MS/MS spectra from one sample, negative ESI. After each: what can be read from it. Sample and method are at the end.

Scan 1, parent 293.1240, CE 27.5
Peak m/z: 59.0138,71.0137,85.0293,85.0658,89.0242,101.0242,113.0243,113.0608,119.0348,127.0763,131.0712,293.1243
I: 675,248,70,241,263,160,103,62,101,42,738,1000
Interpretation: Ion formula C12H21O8-; adduct and structure open.
Peak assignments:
59.0138 C2H3O2-
71.0137 C3H3O2-
85.0293 C4H5O2-
85.0658 C5H9O-
89.0242 C3H5O3-
101.0242 C4H5O3-
113.0243 C5H5O3-
113.0608 C6H9O2-
119.0348 C4H7O4-
127.0763 C7H11O2-
131.0712 C6H11O3-
293.1243 precursor

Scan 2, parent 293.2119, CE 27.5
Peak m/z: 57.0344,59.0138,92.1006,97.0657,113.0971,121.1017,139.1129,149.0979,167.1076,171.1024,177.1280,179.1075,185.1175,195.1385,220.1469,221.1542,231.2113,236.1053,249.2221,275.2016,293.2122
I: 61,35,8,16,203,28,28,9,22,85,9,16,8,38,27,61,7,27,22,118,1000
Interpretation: [M-H]- of C18H30O3. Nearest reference: FA 18:3;O; the fit is partial. Only the carbons, unsaturation and extra oxygens of the chain are known. Class: fatty acid. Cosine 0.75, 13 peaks.
Peak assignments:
113.0971 C7H13O-
139.1129 C9H15O-
149.0979 C10H13O-
167.1076 C10H15O2-
177.1280 C12H17O-
179.1075 C11H15O2-
195.1385 C12H19O2-
220.1469 C14H20O2-•
221.1542 C14H21O2-
249.2221 C17H29O-
275.2016 C18H27O2-
293.2122 precursor

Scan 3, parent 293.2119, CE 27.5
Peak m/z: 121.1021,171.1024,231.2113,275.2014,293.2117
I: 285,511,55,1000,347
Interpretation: Ion formula C18H29O3-; adduct and structure open. Class: Fatty Acyls.
Peak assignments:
121.1021 C9H13-
171.1024 C9H15O3-
231.2113 C17H27-
275.2014 C18H27O2-
293.2117 precursor

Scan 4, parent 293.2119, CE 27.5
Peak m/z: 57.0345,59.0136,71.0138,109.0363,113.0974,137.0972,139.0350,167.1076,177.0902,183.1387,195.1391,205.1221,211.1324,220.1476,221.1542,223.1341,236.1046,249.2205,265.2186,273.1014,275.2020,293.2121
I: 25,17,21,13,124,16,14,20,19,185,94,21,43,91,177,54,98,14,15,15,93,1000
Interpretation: C18H29O3-; most likely C18H30O3 as [M-H]-. No structure assigned.
Peak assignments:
57.0345 C3H5O-
59.0136 C2H3O2-
71.0138 C3H3O2-
113.0974 C7H13O-
137.0972 C9H13O-
167.1076 C10H15O2-
183.1387 C11H19O2-
195.1391 C12H19O2-
220.1476 C14H20O2-•
221.1542 C14H21O2-
223.1341 C13H19O3-
275.2020 C18H27O2-
293.2121 precursor

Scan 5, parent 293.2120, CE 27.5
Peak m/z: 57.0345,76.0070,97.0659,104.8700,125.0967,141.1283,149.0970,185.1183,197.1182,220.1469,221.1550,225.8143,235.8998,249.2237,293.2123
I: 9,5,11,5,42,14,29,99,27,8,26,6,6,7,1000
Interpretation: [M-H]- of FA 18:3;O, C18H30O3; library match, given at the level the spectrum supports. The places of the oxygens and of any double bond are not determined. Belongs to fatty acid. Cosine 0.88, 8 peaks.
Peak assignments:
125.0967 C8H13O-
141.1283 C9H17O-
149.0970 C10H13O-
185.1183 C10H17O3-
197.1182 C11H17O3-
221.1550 C14H21O2-
293.2123 precursor

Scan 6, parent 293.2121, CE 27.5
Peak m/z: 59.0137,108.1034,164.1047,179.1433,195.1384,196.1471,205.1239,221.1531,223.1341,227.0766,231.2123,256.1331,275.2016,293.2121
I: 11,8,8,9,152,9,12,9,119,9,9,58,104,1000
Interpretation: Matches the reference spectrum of FA 18:3;O: C18H30O3, ion [M-H]-. Compound class: fatty acid. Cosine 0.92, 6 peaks.
Peak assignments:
59.0137 C2H3O2-
179.1433 C12H19O-
195.1384 C12H19O2-
223.1341 C13H19O3-
275.2016 C18H27O2-
293.2121 precursor

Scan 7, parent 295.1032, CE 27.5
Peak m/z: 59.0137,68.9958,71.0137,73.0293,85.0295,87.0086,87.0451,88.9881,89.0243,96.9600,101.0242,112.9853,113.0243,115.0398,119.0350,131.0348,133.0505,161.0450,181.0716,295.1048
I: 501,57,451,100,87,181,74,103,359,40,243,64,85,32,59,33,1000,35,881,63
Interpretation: C11H19O9-; most likely C11H20O9 as [M-H]-. No structure assigned.
Peak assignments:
59.0137 C2H3O2-
71.0137 C3H3O2-
73.0293 C3H5O2-
85.0295 C4H5O2-
87.0086 C3H3O3-
87.0451 C4H7O2-
88.9881 C2HO4-
89.0243 C3H5O3-
101.0242 C4H5O3-
113.0243 C5H5O3-
119.0350 C4H7O4-
133.0505 C5H9O4-
181.0716 C6H13O6-
295.1048 precursor
Candidates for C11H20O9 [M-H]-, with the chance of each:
0.12 O=C(O)CCCC(=O)OCC(O)C(O)C(O)C(O)CO (in silico)
0.88 not listed

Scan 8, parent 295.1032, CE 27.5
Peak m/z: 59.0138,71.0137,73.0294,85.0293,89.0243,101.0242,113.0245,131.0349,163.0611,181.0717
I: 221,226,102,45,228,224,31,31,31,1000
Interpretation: C11H19O9-; most likely C11H20O9 as [M-H]-. No structure assigned.
Peak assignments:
59.0138 C2H3O2-
71.0137 C3H3O2-
73.0294 C3H5O2-
85.0293 C4H5O2-
89.0243 C3H5O3-
101.0242 C4H5O3-
181.0717 C6H13O6-
Candidates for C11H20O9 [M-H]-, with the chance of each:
0.12 O=C(O)CCCC(=O)OCC(O)C(O)C(O)C(O)CO (in silico)
0.88 not listed

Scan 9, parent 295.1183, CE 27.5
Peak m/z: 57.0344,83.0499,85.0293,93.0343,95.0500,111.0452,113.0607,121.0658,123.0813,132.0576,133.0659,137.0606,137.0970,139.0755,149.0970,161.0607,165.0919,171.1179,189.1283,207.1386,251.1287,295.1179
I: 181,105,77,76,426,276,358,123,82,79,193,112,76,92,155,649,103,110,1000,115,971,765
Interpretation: C15H19O6-; most likely C15H20O6 as [M-H]-. No structure assigned. Class: Prenol lipids.
Peak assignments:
57.0344 C3H5O-
83.0499 C5H7O-
85.0293 C4H5O2-
93.0343 C6H5O-
95.0500 C6H7O-
111.0452 C6H7O2-
113.0607 C6H9O2-
121.0658 C8H9O-
123.0813 C8H11O-
133.0659 C9H9O-
137.0606 C8H9O2-
137.0970 C9H13O-
139.0755 C8H11O2-
149.0970 C10H13O-
161.0607 C10H9O2-
165.0919 C10H13O2-
171.1179 C13H15-
189.1283 C13H17O-
207.1386 C13H19O2-
251.1287 C14H19O4-
295.1179 precursor
Candidates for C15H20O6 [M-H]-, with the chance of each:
0.10 CC(C=CC1(O)C2(C)CC(O)CC1(C)C(=O)O2)=CC(=O)O
0.90 not listed

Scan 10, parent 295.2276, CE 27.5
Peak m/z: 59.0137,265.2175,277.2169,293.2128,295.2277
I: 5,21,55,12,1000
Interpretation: C18H31O3-; most likely C18H32O3 as [M-H]-. No structure assigned.
Peak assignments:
59.0137 C2H3O2-
265.2175 C17H29O2-
277.2169 C18H29O2-
295.2277 precursor

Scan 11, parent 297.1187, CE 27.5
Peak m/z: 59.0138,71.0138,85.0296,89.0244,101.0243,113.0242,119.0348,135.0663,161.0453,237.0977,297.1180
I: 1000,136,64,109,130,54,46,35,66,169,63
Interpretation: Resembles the [M+HCOO]- spectrum of 2-Hydroxypropyl beta-D-glucopyranoside (CC(O)COC1OC(CO)C(O)C(O)C1O, m/z 283.1035); the precursor differs by +CH2. 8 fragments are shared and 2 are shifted. Ion C11H21O9-, neutral C10H20O7. Reads as one more CH2 (methylated form or homolog). The link is tentative. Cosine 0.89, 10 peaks.
Peak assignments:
59.0138 C2H3O2-
71.0138 C3H3O2-
85.0296 C4H5O2-
89.0244 C3H5O3-
101.0243 C4H5O3-
113.0242 C5H5O3-
161.0453 C6H9O5-
237.0977 C9H17O7-
297.1180 precursor

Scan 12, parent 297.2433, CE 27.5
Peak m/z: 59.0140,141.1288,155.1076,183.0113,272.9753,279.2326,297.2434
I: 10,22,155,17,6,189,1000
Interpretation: Ion formula C18H33O3-; adduct and structure open. Class: Fatty Acyls.
Peak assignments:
59.0140 C2H3O2-
141.1288 C9H17O-
155.1076 C9H15O2-
279.2326 C18H31O2-
297.2434 precursor

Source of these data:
Species named by the depositors: Nerium oleander
Mass spectrometer: Q Exactive
Data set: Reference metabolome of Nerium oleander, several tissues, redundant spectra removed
